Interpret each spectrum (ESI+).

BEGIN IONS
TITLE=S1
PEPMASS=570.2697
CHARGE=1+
105.033 38 C7H5O+
209.131 6 C16H17+
213.125 6 C15H17O+
217.120 6 C14H17O2+
231.100 7 C14H15O3+
241.121 12 C16H17O2+
245.152 6 C16H21O2+
255.137 14 C17H19O2+
265.156 11 C19H21O+
269.151 6 C18H21O2+
283.166 39 C19H23O2+
291.121 15 C16H19O5+
293.150 9
301.177 12 C19H25O3+
311.162 43 C20H23O3+
329.171 36 C20H25O4+
371.183 11 C22H27O5+
389.191 6 C22H29O6+
431.204 100 C24H31O7+
432.206 12
493.218 72 C29H33O7+
494.222 12
END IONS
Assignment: C31H40NO9+; most likely C31H36O9 as [M+NH4]+. No structure assigned. Class: Prenol lipids. Eluted at 7.3 min.

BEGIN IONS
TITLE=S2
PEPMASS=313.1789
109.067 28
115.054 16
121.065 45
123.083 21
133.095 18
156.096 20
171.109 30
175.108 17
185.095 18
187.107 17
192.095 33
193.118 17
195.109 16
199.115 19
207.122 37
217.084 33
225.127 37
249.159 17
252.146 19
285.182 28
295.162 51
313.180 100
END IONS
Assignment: Unassigned. Eluted at 7.7 min.

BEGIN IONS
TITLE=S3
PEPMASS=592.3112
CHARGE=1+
83.049 33 C5H7O+
161.095 10 C11H13O+
201.128 8
225.126 9 C16H17O+
229.121 6 C15H17O2+
229.157 8 C16H21O+
239.141 8 C17H19O+
239.178 6 C18H23+
249.162 8 C19H21+
253.155 6
267.174 31 C19H23O+
277.158 12 C20H21O+
285.183 17 C19H25O2+
295.167 40 C20H23O2+
313.178 38 C20H25O3+
331.189 9 C20H27O4+
355.190 12 C22H27O4+
373.199 10 C22H29O5+
415.210 8 C24H31O6+
455.242 5
515.262 100 C29H39O8+
516.267 13
END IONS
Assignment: C31H46NO10+; most likely C31H42O10 as [M+NH4]+. No structure assigned. Eluted at 7.3 min.

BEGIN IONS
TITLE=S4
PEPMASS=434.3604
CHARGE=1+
95.083 4
109.100 6 C8H13+
121.100 4
135.114 4
149.132 5
163.149 7
189.164 4
191.179 47
192.183 7
195.136 8 C12H19O2+
203.177 4 C15H23+
207.138 4
209.152 33 C13H21O2+
217.193 4 C16H25+
363.305 4
381.308 5
399.323 100 C27H43O2+
400.326 25
416.326 5
417.331 29
418.335 4
434.364 10 C27H48NO3+ (precursor)
END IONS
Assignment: C27H48NO3+; most likely C27H44O3 as [M+NH4]+. No structure assigned. Eluted at 8.7 min.

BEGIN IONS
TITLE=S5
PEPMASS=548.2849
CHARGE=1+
83.049 33 C5H7O+
209.132 8 C16H17+
213.126 8 C15H17O+
217.123 6
227.142 7 C16H19O+
231.101 8
241.121 9 C16H17O2+
255.137 15 C17H19O2+
255.171 7
265.157 11 C19H21O+
283.167 37 C19H23O2+
291.121 18 C16H19O5+
293.150 13 C20H21O2+
301.179 12 C19H25O3+
311.162 55 C20H23O3+
329.172 34 C20H25O4+
371.182 14 C22H27O5+
389.193 8 C22H29O6+
431.204 100 C24H31O7+
432.209 13
471.234 82 C27H35O7+
472.235 14
END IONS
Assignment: C29H42NO9+; most likely C29H38O9 as [M+NH4]+. No structure assigned. Eluted at 7.1 min.
Ranked candidates for C29H38O9 [M+NH4]+: CC=C(C)C(=O)OC1C(OC(C)=O)C(C)=CC23OC2(CC(C)C3=O)C(=O)C(C)C(OC(C)=O)C2C1C2(C)C: 14%; something else: 86%

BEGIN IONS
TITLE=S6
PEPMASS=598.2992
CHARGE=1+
103.054 6 C8H7+
131.049 100 C9H7O+
171.115 5 C13H15+
177.089 6 C11H13O2+
187.109 5
201.127 6 C14H17O+
213.125 5
225.163 6 C17H21+
239.139 5
249.164 5
253.156 5 C18H21O+
257.189 6 C18H25O+
267.172 17 C19H23O+
285.184 15 C19H25O2+
295.166 15 C20H23O2+
313.178 24 C20H25O3+
331.187 6 C20H27O4+
373.197 11
433.220 41 C24H33O7+
434.219 6
521.250 29 C31H37O7+
563.263 6
END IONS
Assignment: C33H44NO9+; most likely C33H40O9 as [M+NH4]+. No structure assigned. Eluted at 7.1 min.

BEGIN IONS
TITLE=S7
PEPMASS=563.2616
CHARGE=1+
103.053 6 C8H7+
131.048 100 C9H7O+
132.052 6
187.110 3
201.126 5 C14H17O+
225.125 3
225.163 2
229.122 3
229.157 4 C16H21O+
239.142 4
239.177 2
249.163 3
253.156 3
257.148 2
257.190 2
267.172 10 C19H23O+
277.154 2
285.182 5 C19H25O2+
295.167 10 C20H23O2+
313.177 10 C20H25O3+
331.189 2
563.261 18 C33H39O8+ (precursor)
END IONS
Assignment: Composition C33H39O8+; not identified further. Eluted at 7.4 min.

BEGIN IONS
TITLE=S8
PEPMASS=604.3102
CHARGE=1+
83.051 12
88.077 17
95.049 7 C6H7O+
145.101 6 C11H13+
161.095 9 C11H13O+
171.117 7
175.077 6
211.112 12
225.129 11
227.107 10
239.109 9
239.179 11 C18H23+
249.168 7 C12H25O5+
253.130 12 C13H19NO4+•
267.176 46
268.182 6
277.157 22 C20H21O+
295.169 100 C20H23O2+
296.170 10
313.183 41 C13H29O8+
355.190 13
475.230 11 C26H35O8+
END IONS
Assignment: C32H46NO10+; most likely C32H42O10 as [M+NH4]+. No structure assigned. Eluted at 8.3 min.

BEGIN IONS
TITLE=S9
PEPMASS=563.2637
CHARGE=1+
103.053 5 C8H7+
131.049 100 C9H7O+
132.052 5
171.115 2
187.110 2
201.125 3
207.102 2
229.122 3
229.158 4 C16H21O+
239.139 3
249.159 2
253.157 2
257.152 2
257.189 2
267.172 10 C19H23O+
277.156 2
285.182 5 C19H25O2+
295.167 11 C20H23O2+
313.177 10 C20H25O3+
331.186 2
355.187 2
563.259 13 C33H39O8+ (precursor)
END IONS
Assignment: Composition C33H39O8+; not identified further. Eluted at 7.5 min.

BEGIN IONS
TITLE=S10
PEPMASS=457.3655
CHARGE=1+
109.101 9 C8H13+
121.101 10
133.100 8 C10H13+
135.115 12 C10H15+
147.116 13 C11H15+
149.132 7
161.132 12 C12H17+
175.147 8 C13H19+
187.146 8
189.164 17
201.162 8 C15H21+
207.174 24 C14H23O+
215.179 7
229.196 10
241.194 10 C18H25+
247.205 15 C17H27O+
259.207 8
423.361 8
439.352 41 C30H47O2+
440.356 12
441.326 11
457.365 100 C30H49O3+ (precursor)
END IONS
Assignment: Composition C30H49O3+; not identified further. Eluted at 8.1 min.

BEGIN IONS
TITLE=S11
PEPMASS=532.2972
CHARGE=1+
211.114 4
225.129 6
227.108 4
237.129 7
239.109 5
249.165 7 C8H21N6O3+
253.125 7
267.177 30
273.115 4
277.161 31
295.175 100
296.175 13
313.183 41 C12H23N7O3+•
314.185 4
327.198 6
337.183 29 C14H23N7O3+•
338.185 4
355.194 35
356.196 4
395.224 9
415.216 5
532.294 4 C22H43N7O6P+ (precursor)
END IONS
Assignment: C22H43N7O6P+ fits the precursor and fragments; [M+H]+ of C22H42N7O6P. Structure not assigned. Eluted at 8.4 min.

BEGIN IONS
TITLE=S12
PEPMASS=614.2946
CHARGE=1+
105.033 100 C7H5O+
161.095 16 C11H13O+
201.126 9 C14H17O+
225.126 14 C16H17O+
225.161 8
229.120 8 C15H17O2+
229.158 11 C16H21O+
239.141 11 C17H19O+
239.177 9 C18H23+
249.162 11 C19H21+
253.158 8 C18H21O+
257.152 7 C17H21O2+
267.173 44 C19H23O+
277.157 15 C20H21O+
285.183 23 C19H25O2+
295.168 56 C20H23O2+
313.178 49 C20H25O3+
331.186 12
355.189 16 C22H27O4+
373.199 13 C22H29O5+
537.246 68 C31H37O8+
538.248 13
END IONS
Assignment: C33H44NO10+; most likely C33H40O10 as [M+NH4]+. No structure assigned. Eluted at 7.5 min.

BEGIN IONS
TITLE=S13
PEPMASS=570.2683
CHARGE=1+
105.034 73 C7H5O+
209.134 9
213.126 12 C15H17O+
231.101 11 C14H15O3+
241.122 15
245.153 8 C16H21O2+
255.139 20
255.172 10 C18H23O+
265.158 13
269.154 9
283.170 52
291.122 21 C19H17NO2+•
293.153 13 C20H21O2+
301.180 18 C22H23N+•
311.165 64 C23H21N+•
329.175 50 C23H23NO+•
371.184 20 C22H27O5+
389.196 9
431.207 100 C27H29NO4+•
432.211 13
493.223 88
494.227 16
END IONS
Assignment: Composition C31H40NO9+; not identified further. Class: Prenol lipids. Eluted at 7.1 min.

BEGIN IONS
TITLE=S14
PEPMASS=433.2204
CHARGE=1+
161.095 5 C11H13O+
185.132 5 C14H17+
199.150 2
211.145 2
227.142 9 C16H19O+
229.157 4 C16H21O+
255.137 8 C17H19O2+
256.142 3
267.173 8 C19H23O+
285.182 8 C19H25O2+
295.167 9 C20H23O2+
313.178 53 C20H25O3+
314.182 9
331.189 9 C20H27O4+
373.199 100 C22H29O5+
374.204 16
379.300 5
397.308 20
398.312 11
415.319 14
416.319 8
417.323 3
END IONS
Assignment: Composition C24H33O7+; not identified further. Possibly formed in the source. Eluted at 7.4 min.

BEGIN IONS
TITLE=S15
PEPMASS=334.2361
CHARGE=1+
81.068 10
93.068 8 C7H9+
95.085 12 C7H11+
121.100 7
123.117 21
131.085 8 C10H11+
133.064 11 C9H9O+
161.059 35 C10H9O2+
171.114 15
175.077 16
197.129 10
201.085 7
203.103 7
215.142 16 C15H19O+
229.120 7
231.133 8
243.138 9
243.212 9
253.195 17 C19H25+
271.207 52
299.202 43
317.208 100 C20H29O3+
END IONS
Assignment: C20H32NO3+; most likely C20H28O3 as [M+NH4]+. No structure assigned. Eluted at 6.9 min.

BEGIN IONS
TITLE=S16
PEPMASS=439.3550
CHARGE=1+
109.099 8
119.085 4 C9H11+
121.099 4
133.100 4 C10H13+
147.116 3 C11H15+
161.137 3
163.149 3
175.148 4
187.145 4
189.143 4
189.162 5 C14H21+
191.178 3
203.184 5
205.155 4
241.191 3
311.233 3
339.266 4 C24H35O+
397.306 5 C27H41O2+
403.331 6 C30H43+
421.344 32 C30H45O+
422.343 5
439.353 100 C30H47O2+ (precursor)
END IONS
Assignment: Composition C30H47O2+; not identified further. Eluted at 7.5 min.
Ranked candidates for C30H46O2 [M+H]+: CC(C)C1CCC2(C)CCC3(C)C(=CCC4C5(C)CCC(=O)C(C)(C=O)C5CCC43C)C12: 11%; something else: 89%

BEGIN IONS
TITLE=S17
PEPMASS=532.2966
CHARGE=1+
83.050 5
207.118 4
211.113 5
225.129 7
227.108 4
237.129 8
239.109 6
249.165 7 C8H21N6O3+
253.124 7
267.177 32
277.161 33
295.175 100
296.174 14
313.183 40 C12H23N7O3+•
314.184 4
327.197 7
337.182 29
355.193 33
356.196 4
395.223 9
415.213 5
532.293 5 C22H43N7O6P+ (precursor)
END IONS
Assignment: Formula C22H42N7O6P ([M+H]+), rings plus double bonds: 6. No structure assigned. Eluted at 8.3 min.

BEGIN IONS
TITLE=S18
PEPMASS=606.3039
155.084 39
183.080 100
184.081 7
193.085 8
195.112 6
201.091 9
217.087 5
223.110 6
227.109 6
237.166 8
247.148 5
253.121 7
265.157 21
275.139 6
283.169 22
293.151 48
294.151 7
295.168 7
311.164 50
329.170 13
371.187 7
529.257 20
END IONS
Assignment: Unknown. Eluted at 7.4 min.

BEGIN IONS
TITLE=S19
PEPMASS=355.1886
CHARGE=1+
139.112 5 C9H15O+
157.062 3
197.093 3
199.074 3
207.114 4 C16H15+
209.129 3
211.107 7
218.079 3
225.126 7 C16H17O+
227.105 5 C15H15O2+
235.106 3
239.102 6
239.139 4
253.122 5 C17H17O2+
267.173 21 C19H23O+
268.178 8
277.155 14
285.183 3 C19H25O2+
295.167 78 C20H23O2+
296.171 9
313.182 10
355.188 100 C22H27O4+ (precursor)
END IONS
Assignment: Composition C22H27O4+; not identified further. Eluted at 7.8 min.

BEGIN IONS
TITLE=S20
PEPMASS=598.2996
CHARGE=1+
103.053 6 C8H7+
131.048 100 C9H7O+
132.050 6
201.124 5
225.125 3
227.142 5 C16H19O+
229.119 4
229.157 8 C16H21O+
239.140 4
249.161 4 C19H21+
255.137 5 C17H19O2+
267.172 14 C19H23O+
277.155 3
285.181 8
295.166 13 C20H23O2+
313.176 29 C20H25O3+
314.181 4
331.185 5
373.196 25
374.200 4
563.259 25 C33H39O8+
564.260 5
END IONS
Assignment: C33H44NO9+; most likely C33H40O9 as [M+NH4]+. No structure assigned. Eluted at 7.4 min.

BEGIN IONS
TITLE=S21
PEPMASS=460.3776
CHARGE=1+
95.086 13 C7H11+
109.102 8
149.132 7
161.132 9
175.147 6 C13H19+
187.148 10 C14H19+
191.180 15
203.178 8 C15H23+
279.171 7
297.182 6
399.319 9
400.328 7
407.328 25 C29H43O+
424.328 10
425.339 96 C29H45O2+
426.348 17 C29H46O2+•
441.340 9
441.369 9
442.339 18 C29H46O3+•
443.350 100 C29H47O3+
444.354 23
445.365 7
END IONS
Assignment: C29H50NO3+; most likely C29H46O3 as [M+NH4]+. No structure assigned. Eluted at 8.7 min.

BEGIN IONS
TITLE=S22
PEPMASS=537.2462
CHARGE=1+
105.033 18 C7H5O+
131.049 4
177.087 2
183.115 2
201.127 3
213.126 2
225.127 3
225.160 2
229.156 3
239.140 3
249.165 3
253.117 3
267.172 12 C19H23O+
277.155 5
285.185 7
295.167 22 C20H23O2+
313.178 100 C20H25O3+
331.184 3
355.187 5 C22H27O4+
501.375 2
521.246 3
537.246 9 C31H37O8+ (precursor)
END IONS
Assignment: Composition C31H37O8+; not identified further. Eluted at 8.0 min.

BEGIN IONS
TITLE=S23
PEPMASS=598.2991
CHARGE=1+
103.052 5
131.049 100 C9H7O+
132.052 4
165.090 4 C10H13O2+
201.127 5 C14H17O+
227.141 6 C16H19O+
229.122 4 C15H17O2+
229.158 8
239.142 5 C17H19O+
249.162 5 C19H21+
253.156 5 C18H21O+
263.127 5 C15H19O4+
267.173 15 C19H23O+
277.158 6 C20H21O+
285.183 9 C19H25O2+
295.168 17 C20H23O2+
313.178 33 C20H25O3+
331.189 7 C20H27O4+
373.198 31 C22H29O5+
374.201 4
563.262 29 C33H39O8+
564.269 5
END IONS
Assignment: C33H44NO9+; most likely C33H40O9 as [M+NH4]+. No structure assigned. Eluted at 7.8 min.

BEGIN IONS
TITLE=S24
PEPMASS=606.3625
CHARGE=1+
109.065 2
119.083 2
165.128 4
169.099 3
173.102 2
197.130 3
207.121 3
211.108 3
225.132 5 C9H21O6+
237.127 4
249.167 3
253.124 2
255.134 4
267.173 13 C19H23O+
277.156 4 C20H21O+
283.165 3
285.187 3
295.166 29
296.176 4
313.177 100 C20H25O3+
314.180 9
355.178 3
END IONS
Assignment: Composition C33H52NO9+; not identified further. Eluted at 7.9 min.

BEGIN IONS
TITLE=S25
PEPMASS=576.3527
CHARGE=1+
109.098 1
123.084 2
133.103 2
159.079 2
171.121 1
183.118 1
191.106 2
197.128 1
211.110 3
225.127 2
249.169 2
253.120 2
255.136 2
267.175 9
285.180 2
285.215 2
295.168 21 C20H23O2+
296.173 2
313.179 100 C20H25O3+
314.182 14
355.190 2
373.202 2
END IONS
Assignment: C32H50NO8+; most likely C32H46O8 as [M+NH4]+. No structure assigned. Class: Prenol lipids. Eluted at 7.2 min.

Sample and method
Sample origin: Euphorbia abdelkuri
MS platform: maXis
Setting: botanical garden greenhouse
Material: whole plant, pooled specimens
Extract: ethyl acetate then acetonitrile
Method: LC-MS/MS reverse phase C18, ESI positive, qTOF maXis II
Project: Metabolomic profiles of 43 Euphorbia species
